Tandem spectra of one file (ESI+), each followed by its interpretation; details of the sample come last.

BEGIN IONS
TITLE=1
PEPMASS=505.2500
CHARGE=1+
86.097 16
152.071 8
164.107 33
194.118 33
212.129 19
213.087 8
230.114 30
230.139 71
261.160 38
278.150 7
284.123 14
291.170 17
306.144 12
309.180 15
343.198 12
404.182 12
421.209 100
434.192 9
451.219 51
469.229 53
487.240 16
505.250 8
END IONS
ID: C21H37N4O10+; most likely C21H36N4O10 as [M+H]+. No structure assigned. Retention time: 54 s.
Annotated peaks: m/z 505.250 C21H37N4O10+ precursor; m/z 487.240 C21H35N4O9+ loss of H2O; m/z 469.229 C21H33N4O8+ loss of 2 H2O; m/z 451.219 C21H31N4O7+ loss of 3 H2O; m/z 434.192 C21H28N3O7+ loss of H9NO3; m/z 404.182 C20H26N3O6+; m/z 343.198 C15H27N4O5+; m/z 309.180 C16H25N2O4+; m/z 306.144 C17H22O5+•; m/z 291.170 C16H23N2O3+; m/z 284.123 C12H18N3O5+; m/z 278.150 C14H20N3O3+; m/z 261.160 C15H21N2O2+; m/z 230.139 C11H20NO4+; m/z 230.114 C9H16N3O4+; m/z 213.087 C9H13N2O4+; m/z 212.129 C11H18NO3+; m/z 194.118 C11H16NO2+; m/z 164.107 C10H14NO+; m/z 152.071 C8H10NO2+; m/z 86.097 C5H12N+

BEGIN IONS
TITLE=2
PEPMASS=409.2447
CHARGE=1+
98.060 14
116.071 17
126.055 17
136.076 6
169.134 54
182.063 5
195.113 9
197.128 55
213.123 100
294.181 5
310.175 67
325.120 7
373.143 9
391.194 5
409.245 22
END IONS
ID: C20H33N4O5+; most likely C20H32N4O5 as [M+H]+. No structure assigned. Retention time: 54 s.
Structure candidates for C20H32N4O5 [M+H]+, most likely first: CC(C)C(N)C(=O)N1CCCC1C(=O)N1CCCC1C(=O)N1CCCC1C(=O)O (in silico): 22%; other: 78%
Annotated peaks: m/z 409.245 C20H33N4O5+ precursor; m/z 310.175 C15H24N3O4+ loss of C5H9NO; m/z 294.181 C15H24N3O3+; m/z 213.123 C10H17N2O3+; m/z 197.128 C10H17N2O2+; m/z 195.113 C10H15N2O2+; m/z 169.134 C9H17N2O+; m/z 136.076 C8H10NO+; m/z 126.055 C6H8NO2+; m/z 116.071 C5H10NO2+; m/z 98.060 C5H8NO+

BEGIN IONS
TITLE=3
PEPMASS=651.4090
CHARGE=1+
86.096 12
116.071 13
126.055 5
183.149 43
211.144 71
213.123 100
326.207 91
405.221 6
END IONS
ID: Ion formula C32H55N6O8+; adduct and structure open. Retention time: 57 s.
Annotated peaks: m/z 326.207 C16H28N3O4+; m/z 213.123 C10H17N2O3+; m/z 211.144 C11H19N2O2+; m/z 183.149 C10H19N2O+; m/z 126.055 C6H8NO2+; m/z 116.071 C5H10NO2+; m/z 86.096 C5H12N+

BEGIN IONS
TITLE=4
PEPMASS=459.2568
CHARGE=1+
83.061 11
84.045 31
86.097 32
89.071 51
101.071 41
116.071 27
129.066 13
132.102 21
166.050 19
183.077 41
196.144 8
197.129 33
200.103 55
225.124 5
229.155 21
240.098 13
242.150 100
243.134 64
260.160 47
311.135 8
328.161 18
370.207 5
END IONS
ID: C19H35N6O7+; most likely C19H34N6O7 as [M+H]+. No structure assigned. Retention time: 65 s.
Structure candidates for C19H34N6O7 [M+H]+, most likely first: CC(C)CC(NC(=O)C(CCC(N)=O)NC(=O)C(CCC(N)=O)NC(=O)C(C)N)C(=O)O (in silico): 15%; CCC(C)C(NC(=O)C(CCC(N)=O)NC(=O)C(CCC(N)=O)NC(=O)C(C)N)C(=O)O (in silico): 5%; other: 80%
Annotated peaks: m/z 370.207 C16H28N5O5+ loss of C3H7NO2; m/z 328.161 C13H22N5O5+; m/z 311.135 C13H19N4O5+; m/z 260.160 C11H22N3O4+; m/z 242.150 C11H20N3O3+; m/z 240.098 C10H14N3O4+; m/z 229.155 C11H21N2O3+; m/z 225.124 C11H17N2O3+; m/z 200.103 C8H14N3O3+; m/z 197.129 C10H17N2O2+; m/z 196.144 C10H18N3O+; m/z 183.077 C8H11N2O3+; m/z 166.050 C8H8NO3+; m/z 132.102 C6H14NO2+; m/z 129.066 C5H9N2O2+; m/z 116.071 C5H10NO2+; m/z 101.071 C4H9N2O+; m/z 89.071 C3H9N2O+; m/z 86.097 C5H12N+; m/z 84.045 C4H6NO+; m/z 83.061 C4H7N2+

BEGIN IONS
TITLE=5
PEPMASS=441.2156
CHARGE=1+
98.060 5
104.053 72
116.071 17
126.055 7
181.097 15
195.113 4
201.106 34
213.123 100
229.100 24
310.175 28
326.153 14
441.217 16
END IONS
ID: C20H33N4O5S+; most likely C20H32N4O5S as [M+H]+. No structure assigned. Likely class: Polypeptides. Retention time: 91 s.
Structure candidates for C20H32N4O5S [M+H]+, most likely first: CSCCC(N)C(=O)N1CCCC1C(=O)N1CCCC1C(=O)N1CCCC1C(=O)O (in silico): 22%; other: 78%
Annotated peaks: m/z 441.217 C20H33N4O5S+ precursor; m/z 326.153 C15H24N3O3S+; m/z 310.175 C15H24N3O4+; m/z 213.123 C10H17N2O3+; m/z 201.106 C9H17N2OS+; m/z 195.113 C10H15N2O2+; m/z 181.097 C9H13N2O2+; m/z 126.055 C6H8NO2+; m/z 116.071 C5H10NO2+; m/z 104.053 C4H10NS+; m/z 98.060 C5H8NO+

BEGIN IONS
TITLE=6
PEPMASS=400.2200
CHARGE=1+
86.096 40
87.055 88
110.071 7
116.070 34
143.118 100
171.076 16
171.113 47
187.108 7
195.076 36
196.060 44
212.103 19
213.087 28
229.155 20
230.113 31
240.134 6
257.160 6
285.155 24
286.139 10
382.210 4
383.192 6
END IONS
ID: C17H30N5O6+; most likely C17H29N5O6 as [M+H]+. No structure assigned. Retention time: 93 s.
Structure candidates for C17H29N5O6 [M+H]+, most likely first: CC(C)CC(NC(=O)CN)C(=O)NC(CC(N)=O)C(=O)N1CCCC1C(=O)O (in silico): 13%; CCC(C)C(NC(=O)CN)C(=O)NC(CC(N)=O)C(=O)N1CCCC1C(=O)O (in silico): 3%; other: 84%
Annotated peaks: m/z 383.192 C17H27N4O6+ loss of NH3; m/z 382.210 C17H28N5O5+ loss of H2O; m/z 286.139 C12H20N3O5+; m/z 285.155 C12H21N4O4+; m/z 257.160 C11H21N4O3+; m/z 240.134 C11H18N3O3+; m/z 230.113 C9H16N3O4+; m/z 229.155 C11H21N2O3+; m/z 213.087 C9H13N2O4+; m/z 212.103 C9H14N3O3+; m/z 196.060 C9H10NO4+; m/z 195.076 C9H11N2O3+; m/z 187.108 C8H15N2O3+; m/z 171.113 C8H15N2O2+; m/z 171.076 C7H11N2O3+; m/z 143.118 C7H15N2O+; m/z 116.070 C5H10NO2+; m/z 110.071 C5H8N3+; m/z 87.055 C3H7N2O+; m/z 86.096 C5H12N+

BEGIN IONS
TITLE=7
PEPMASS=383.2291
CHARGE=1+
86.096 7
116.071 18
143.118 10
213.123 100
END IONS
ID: C18H31N4O5+; most likely C18H30N4O5 as [M+H]+. No structure assigned. Retention time: 93 s.
Structure candidates for C18H30N4O5 [M+H]+, most likely first: CCC(C)C(NC(=O)CN)C(=O)N1CCCC1C(=O)N1CCCC1C(=O)O (in silico): 9%; CC(C)CC(NC(=O)CN)C(=O)N1CCCC1C(=O)N1CCCC1C(=O)O (in silico): 8%; Ala-Val-Pro-Pro, CC(N)C(=O)NC(C(=O)N1CCCC1C(=O)N1CCCC1C(=O)O)C(C)C: 3%; other: 80%
Annotated peaks: m/z 213.123 C10H17N2O3+; m/z 143.118 C7H15N2O+; m/z 116.071 C5H10NO2+; m/z 86.096 C5H12N+

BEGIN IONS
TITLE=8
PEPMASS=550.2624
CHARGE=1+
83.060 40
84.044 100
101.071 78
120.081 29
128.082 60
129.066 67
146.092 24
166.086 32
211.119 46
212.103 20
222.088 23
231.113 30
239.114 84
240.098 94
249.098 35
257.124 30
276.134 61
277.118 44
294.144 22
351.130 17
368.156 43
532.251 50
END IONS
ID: C24H36N7O8+; most likely C24H35N7O8 as [M+H]+. No structure assigned. Retention time: 95 s.
Structure candidates for C24H35N7O8 [M+H]+, most likely first: NC(=O)CCC(N)C(=O)NC(CCC(N)=O)C(=O)NC(CCC(N)=O)C(=O)NC(Cc1ccccc1)C(=O)O (in silico): 17%; CC(NC(=O)CN)C(=O)NC(CCC(N)=O)C(=O)NC(CCC(N)=O)C(=O)NC(Cc1ccccc1)C(=O)O (in silico): 3%; other: 80%
Annotated peaks: m/z 532.251 C24H34N7O7+ loss of H2O; m/z 368.156 C15H22N5O6+; m/z 351.130 C15H19N4O6+; m/z 294.144 C14H20N3O4+; m/z 277.118 C14H17N2O4+; m/z 276.134 C14H18N3O3+; m/z 231.113 C13H15N2O2+; m/z 222.088 C10H12N3O3+; m/z 212.103 C9H14N3O3+; m/z 166.086 C9H12NO2+; m/z 146.092 C5H12N3O2+; m/z 129.066 C5H9N2O2+; m/z 128.082 C5H10N3O+; m/z 120.081 C8H10N+; m/z 101.071 C4H9N2O+; m/z 84.044 C4H6NO+; m/z 83.060 C4H7N2+

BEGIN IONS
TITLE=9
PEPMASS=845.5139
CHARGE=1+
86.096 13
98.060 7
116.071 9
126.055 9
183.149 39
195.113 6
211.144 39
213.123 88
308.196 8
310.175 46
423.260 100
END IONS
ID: Ion formula C42H69N8O10+; adduct and structure open. Retention time: 102 s.
Annotated peaks: m/z 310.175 C15H24N3O4+; m/z 308.196 C16H26N3O3+; m/z 213.123 C10H17N2O3+; m/z 211.144 C11H19N2O2+; m/z 195.113 C10H15N2O2+; m/z 183.149 C10H19N2O+; m/z 126.055 C6H8NO2+; m/z 116.071 C5H10NO2+; m/z 98.060 C5H8NO+; m/z 86.096 C5H12N+

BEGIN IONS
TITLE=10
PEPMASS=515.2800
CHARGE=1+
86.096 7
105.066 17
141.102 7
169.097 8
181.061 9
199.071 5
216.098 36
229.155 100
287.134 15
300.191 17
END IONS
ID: C22H39N6O8+; most likely C22H38N6O8 as [M+H]+. No structure assigned. Retention time: 104 s.
Annotated peaks: m/z 300.191 C14H26N3O4+; m/z 287.134 C11H19N4O5+; m/z 229.155 C11H21N2O3+; m/z 216.098 C8H14N3O4+; m/z 199.071 C8H11N2O4+; m/z 181.061 C8H9N2O3+; m/z 169.097 C8H13N2O2+; m/z 141.102 C7H13N2O+; m/z 105.066 C3H9N2O2+; m/z 86.096 C5H12N+

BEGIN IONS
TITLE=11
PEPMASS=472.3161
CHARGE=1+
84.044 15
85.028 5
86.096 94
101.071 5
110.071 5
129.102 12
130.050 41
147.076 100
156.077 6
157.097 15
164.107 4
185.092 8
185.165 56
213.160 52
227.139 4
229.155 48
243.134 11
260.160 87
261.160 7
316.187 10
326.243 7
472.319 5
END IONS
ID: C22H42N5O6+; most likely C22H41N5O6 as [M+H]+. No structure assigned. Retention time: 128 s.
Annotated peaks: m/z 326.243 C17H32N3O3+; m/z 316.187 C14H26N3O5+; m/z 260.160 C11H22N3O4+; m/z 243.134 C11H19N2O4+; m/z 229.155 C11H21N2O3+; m/z 227.139 C11H19N2O3+; m/z 213.160 C11H21N2O2+; m/z 185.165 C10H21N2O+; m/z 185.092 C8H13N2O3+; m/z 164.107 C10H14NO+; m/z 157.097 C7H13N2O2+; m/z 156.077 C6H10N3O2+; m/z 147.076 C5H11N2O3+; m/z 130.050 C5H8NO3+; m/z 129.102 C6H13N2O+; m/z 110.071 C5H8N3+; m/z 101.071 C4H9N2O+; m/z 86.096 C5H12N+; m/z 85.028 C4H5O2+; m/z 84.044 C4H6NO+

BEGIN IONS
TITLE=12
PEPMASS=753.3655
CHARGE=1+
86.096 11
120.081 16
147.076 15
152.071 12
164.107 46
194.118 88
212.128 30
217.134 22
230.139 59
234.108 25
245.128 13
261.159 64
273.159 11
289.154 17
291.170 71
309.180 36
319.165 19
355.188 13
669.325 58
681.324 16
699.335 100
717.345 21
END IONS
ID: Formula only (level 4): ion C33H57N2O17+; adduct uncertain. Retention time: 134 s.
Annotated peaks: m/z 717.345 C33H53N2O15+ loss of 2 H2O; m/z 699.335 C33H51N2O14+ loss of 3 H2O; m/z 681.324 C33H49N2O13+ loss of H8O4; m/z 669.325 C32H49N2O13+ loss of CH8O4; m/z 355.188 C17H27N2O6+; m/z 319.165 C17H23N2O4+; m/z 309.180 C16H25N2O4+; m/z 291.170 C16H23N2O3+; m/z 289.154 C16H21N2O3+; m/z 273.159 C16H21N2O2+; m/z 261.159 C15H21N2O2+; m/z 245.128 C14H17N2O2+; m/z 230.139 C11H20NO4+; m/z 217.134 C13H17N2O+; m/z 212.128 C11H18NO3+; m/z 194.118 C11H16NO2+; m/z 164.107 C10H14NO+; m/z 152.071 C8H10NO2+; m/z 147.076 C5H11N2O3+; m/z 120.081 C8H10N+; m/z 86.096 C5H12N+

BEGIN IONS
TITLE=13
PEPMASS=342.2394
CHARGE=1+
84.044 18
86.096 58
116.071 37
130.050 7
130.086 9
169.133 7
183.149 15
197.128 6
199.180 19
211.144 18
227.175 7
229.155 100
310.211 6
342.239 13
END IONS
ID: Ion formula C17H32N3O4+; adduct and structure open. May be an in-source fragment. Retention time: 135 s.
Annotated peaks: m/z 342.239 C17H32N3O4+ precursor; m/z 310.211 C16H28N3O3+ loss of CH4O; m/z 229.155 C11H21N2O3+; m/z 227.175 C12H23N2O2+; m/z 211.144 C11H19N2O2+; m/z 199.180 C11H23N2O+; m/z 197.128 C10H17N2O2+; m/z 183.149 C10H19N2O+; m/z 169.133 C9H17N2O+; m/z 130.086 C6H12NO2+; m/z 130.050 C5H8NO3+; m/z 116.071 C5H10NO2+; m/z 86.096 C5H12N+; m/z 84.044 C4H6NO+

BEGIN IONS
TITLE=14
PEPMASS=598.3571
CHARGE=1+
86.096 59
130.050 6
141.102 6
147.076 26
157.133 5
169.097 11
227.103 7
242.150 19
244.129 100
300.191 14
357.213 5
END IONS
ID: C27H48N7O8+; most likely C27H47N7O8 as [M+H]+. No structure assigned. Likely class: Polypeptides. Retention time: 140 s.
Annotated peaks: m/z 357.213 C16H29N4O5+; m/z 300.191 C14H26N3O4+; m/z 242.150 C11H20N3O3+; m/z 169.097 C8H13N2O2+; m/z 157.133 C8H17N2O+; m/z 147.076 C5H11N2O3+; m/z 141.102 C7H13N2O+; m/z 130.050 C5H8NO3+; m/z 86.096 C5H12N+

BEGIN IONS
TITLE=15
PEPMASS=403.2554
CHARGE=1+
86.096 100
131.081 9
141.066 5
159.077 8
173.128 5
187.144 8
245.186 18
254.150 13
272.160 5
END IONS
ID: C18H35N4O6+; most likely C18H34N4O6 as [M+H]+. No structure assigned. Retention time: 140 s.
Annotated peaks: m/z 272.160 C12H22N3O4+; m/z 254.150 C12H20N3O3+; m/z 245.186 C12H25N2O3+; m/z 187.144 C9H19N2O2+; m/z 173.128 C8H17N2O2+; m/z 159.077 C6H11N2O3+; m/z 141.066 C6H9N2O2+; m/z 131.081 C5H11N2O2+; m/z 86.096 C5H12N+

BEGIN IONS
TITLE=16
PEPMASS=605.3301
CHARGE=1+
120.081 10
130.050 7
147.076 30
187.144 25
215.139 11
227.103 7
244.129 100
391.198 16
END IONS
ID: C29H45N6O8+; most likely C29H44N6O8 as [M+H]+. No structure assigned. Likely class: Polypeptides. Retention time: 143 s.
Annotated peaks: m/z 391.198 C19H27N4O5+; m/z 244.129 C10H18N3O4+; m/z 215.139 C10H19N2O3+; m/z 187.144 C9H19N2O2+; m/z 147.076 C5H11N2O3+; m/z 130.050 C5H8NO3+; m/z 120.081 C8H10N+

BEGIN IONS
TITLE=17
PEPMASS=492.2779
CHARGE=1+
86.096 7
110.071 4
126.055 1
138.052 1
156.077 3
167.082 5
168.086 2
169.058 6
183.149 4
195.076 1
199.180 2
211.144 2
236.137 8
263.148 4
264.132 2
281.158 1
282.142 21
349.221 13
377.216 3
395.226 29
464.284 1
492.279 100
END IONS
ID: C22H39N5NaO6+; most likely C22H39N5O6 as [M+Na]+. No structure assigned. Retention time: 153 s.
Annotated peaks: m/z 492.279 C22H39N5NaO6+ precursor; m/z 464.284 C21H39N5NaO5+ loss of CO; m/z 377.216 C17H30N4NaO4+; m/z 281.158 C11H22N4NaO3+; m/z 236.137 C10H19N3NaO2+; m/z 211.144 C11H19N2O2+; m/z 199.180 C11H23N2O+; m/z 195.076 C9H11N2O3+; m/z 183.149 C10H19N2O+; m/z 169.058 C5H10N2NaO3+; m/z 167.082 C8H11N2O2+; m/z 156.077 C6H10N3O2+; m/z 138.052 C5H9NNaO2+; m/z 126.055 C6H8NO2+; m/z 110.071 C5H8N3+; m/z 86.096 C5H12N+

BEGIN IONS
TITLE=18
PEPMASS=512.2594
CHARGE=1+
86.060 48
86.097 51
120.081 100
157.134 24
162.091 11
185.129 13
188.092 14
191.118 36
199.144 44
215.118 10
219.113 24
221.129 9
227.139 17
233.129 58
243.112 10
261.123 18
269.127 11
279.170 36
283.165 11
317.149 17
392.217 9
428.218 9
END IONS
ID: C24H38N3O9+; most likely C24H37N3O9 as [M+H]+. No structure assigned. Retention time: 156 s.
Annotated peaks: m/z 428.218 C23H30N3O5+ loss of CH8O4; m/z 392.217 C20H30N3O5+; m/z 317.149 C17H21N2O4+; m/z 283.165 C14H23N2O4+; m/z 279.170 C15H23N2O3+; m/z 269.127 C16H17N2O2+; m/z 261.123 C14H17N2O3+; m/z 243.112 C14H15N2O2+; m/z 233.129 C13H17N2O2+; m/z 227.139 C11H19N2O3+; m/z 221.129 C12H17N2O2+; m/z 219.113 C12H15N2O2+; m/z 215.118 C13H15N2O+; m/z 199.144 C10H19N2O2+; m/z 191.118 C11H15N2O+; m/z 188.092 C8H14NO4+; m/z 185.129 C9H17N2O2+; m/z 162.091 C10H12NO+; m/z 157.134 C8H17N2O+; m/z 120.081 C8H10N+; m/z 86.097 C5H12N+; m/z 86.060 C4H8NO+

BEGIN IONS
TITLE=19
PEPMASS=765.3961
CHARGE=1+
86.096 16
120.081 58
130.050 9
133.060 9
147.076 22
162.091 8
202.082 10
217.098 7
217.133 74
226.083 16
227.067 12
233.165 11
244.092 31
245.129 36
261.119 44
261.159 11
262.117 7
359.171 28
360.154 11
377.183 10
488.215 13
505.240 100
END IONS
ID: C38H53N8O9+; most likely C38H52N8O9 as [M+H]+. No structure assigned. Retention time: 168 s.
Annotated peaks: m/z 262.117 C13H16N3O3+; m/z 245.129 C14H17N2O2+; m/z 244.092 C9H14N3O5+; m/z 233.165 C14H21N2O+; m/z 217.133 C13H17N2O+; m/z 217.098 C12H13N2O2+; m/z 202.082 C7H12N3O4+; m/z 162.091 C10H12NO+; m/z 147.076 C5H11N2O3+; m/z 133.060 C4H9N2O3+; m/z 130.050 C5H8NO3+; m/z 120.081 C8H10N+; m/z 86.096 C5H12N+

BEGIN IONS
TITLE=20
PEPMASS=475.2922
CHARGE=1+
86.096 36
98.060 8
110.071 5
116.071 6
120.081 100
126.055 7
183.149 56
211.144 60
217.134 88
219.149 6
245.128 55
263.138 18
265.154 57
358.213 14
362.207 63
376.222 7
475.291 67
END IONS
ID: C25H39N4O5+; most likely C25H38N4O5 as [M+H]+. No structure assigned. Retention time: 175 s.
Structure candidates for C25H38N4O5 [M+H]+, most likely first: CC(C)CC(N)C(=O)N1CCCC1C(=O)NC(Cc1ccccc1)C(=O)NC(C(=O)O)C(C)C (in silico): 9%; CCC(C)C(N)C(=O)N1CCCC1C(=O)NC(Cc1ccccc1)C(=O)NC(C(=O)O)C(C)C (in silico): 7%; other: 84%
Annotated peaks: m/z 475.291 C25H39N4O5+ precursor; m/z 376.222 C20H30N3O4+ loss of C5H9NO; m/z 362.207 C19H28N3O4+; m/z 358.213 C20H28N3O3+; m/z 265.154 C14H21N2O3+; m/z 263.138 C14H19N2O3+; m/z 245.128 C14H17N2O2+; m/z 219.149 C13H19N2O+; m/z 217.134 C13H17N2O+; m/z 211.144 C11H19N2O2+; m/z 183.149 C10H19N2O+; m/z 126.055 C6H8NO2+; m/z 120.081 C8H10N+; m/z 116.071 C5H10NO2+; m/z 110.071 C5H8N3+; m/z 98.060 C5H8NO+; m/z 86.096 C5H12N+

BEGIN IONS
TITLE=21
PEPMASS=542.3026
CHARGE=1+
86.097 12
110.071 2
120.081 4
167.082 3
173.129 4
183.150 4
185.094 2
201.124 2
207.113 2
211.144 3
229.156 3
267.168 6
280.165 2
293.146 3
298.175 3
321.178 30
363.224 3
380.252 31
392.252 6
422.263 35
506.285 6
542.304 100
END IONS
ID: Ion formula C24H45N3NaO9+; adduct and structure open. Retention time: 178 s.
Annotated peaks: m/z 542.304 C24H45N3NaO9+ precursor; m/z 392.252 C19H35N3NaO4+; m/z 380.252 C18H35N3NaO4+; m/z 363.224 C18H32N2NaO4+; m/z 321.178 C15H26N2NaO4+; m/z 293.146 C13H22N2NaO4+; m/z 280.165 C14H22N3O3+; m/z 267.168 C12H24N2NaO3+; m/z 185.094 C11H14NaO+; m/z 183.150 C10H19N2O+; m/z 173.129 C8H17N2O2+; m/z 167.082 C8H11N2O2+; m/z 120.081 C8H10N+; m/z 110.071 C5H8N3+; m/z 86.097 C5H12N+

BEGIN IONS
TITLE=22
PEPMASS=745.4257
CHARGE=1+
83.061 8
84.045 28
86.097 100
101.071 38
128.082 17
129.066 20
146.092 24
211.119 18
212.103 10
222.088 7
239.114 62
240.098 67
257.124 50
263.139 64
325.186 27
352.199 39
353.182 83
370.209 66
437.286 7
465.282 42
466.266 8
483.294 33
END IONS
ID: C36H57N8O9+; most likely C36H56N8O9 as [M+H]+. No structure assigned. Retention time: 190 s.
Annotated peaks: m/z 466.266 C22H36N5O6+; m/z 263.139 C14H19N2O3+; m/z 222.088 C10H12N3O3+; m/z 212.103 C9H14N3O3+; m/z 211.119 C9H15N4O2+; m/z 146.092 C5H12N3O2+; m/z 129.066 C5H9N2O2+; m/z 128.082 C5H10N3O+; m/z 101.071 C4H9N2O+; m/z 86.097 C5H12N+; m/z 84.045 C4H6NO+; m/z 83.061 C4H7N2+

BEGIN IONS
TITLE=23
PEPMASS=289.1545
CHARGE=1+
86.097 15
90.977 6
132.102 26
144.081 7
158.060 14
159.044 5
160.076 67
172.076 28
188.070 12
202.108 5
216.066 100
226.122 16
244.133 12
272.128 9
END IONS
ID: C16H21N2O3+; most likely C16H20N2O3 as [M+H]+. No structure assigned. Retention time: 223 s.
Annotated peaks: m/z 272.128 C16H18NO3+ loss of NH3; m/z 244.133 C15H18NO2+ loss of CH3NO; m/z 226.122 C15H16NO+ loss of CH5NO2; m/z 216.066 C12H10NO3+ loss of C4H11N; m/z 188.070 C11H10NO2+; m/z 172.076 C11H10NO+; m/z 160.076 C10H10NO+; m/z 159.044 C10H7O2+; m/z 158.060 C10H8NO+; m/z 144.081 C10H10N+; m/z 132.102 C6H14NO2+; m/z 86.097 C5H12N+

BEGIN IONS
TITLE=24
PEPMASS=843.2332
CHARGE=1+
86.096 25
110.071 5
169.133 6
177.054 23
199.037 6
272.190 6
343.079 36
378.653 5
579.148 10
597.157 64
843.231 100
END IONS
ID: Not annotated. Retention time: 234 s.

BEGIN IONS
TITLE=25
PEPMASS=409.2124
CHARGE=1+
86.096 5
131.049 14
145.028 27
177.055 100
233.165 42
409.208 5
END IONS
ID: C24H29N2O4+; most likely C24H28N2O4 as [M+H]+. No structure assigned. Retention time: 234 s.
Structure candidates for C24H28N2O4 [M+H]+, most likely first: COc1cc(C=CC(=O)NCCCCCNC(=O)C=Cc2ccccc2)ccc1O (in silico): 17%; COc1cc(C=CC(=O)N(CCCCCN)C(=O)C=Cc2ccccc2)ccc1O (in silico): 4%; other: 79%
Annotated peaks: m/z 409.208 C24H29N2O4+ precursor; m/z 233.165 C14H21N2O+; m/z 177.055 C10H9O3+; m/z 145.028 C9H5O2+; m/z 131.049 C9H7O+; m/z 86.096 C5H12N+

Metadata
Organism or sample type: Zea mays, Bacillus subtilis
Acquired on: Q-Exactive
Preparation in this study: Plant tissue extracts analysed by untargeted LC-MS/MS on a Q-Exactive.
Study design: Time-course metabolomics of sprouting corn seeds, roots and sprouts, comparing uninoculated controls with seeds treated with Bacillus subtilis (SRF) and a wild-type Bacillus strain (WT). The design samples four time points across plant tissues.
Material: seed
Time: time point T3
Study: Corn Time Laps II
Keywords: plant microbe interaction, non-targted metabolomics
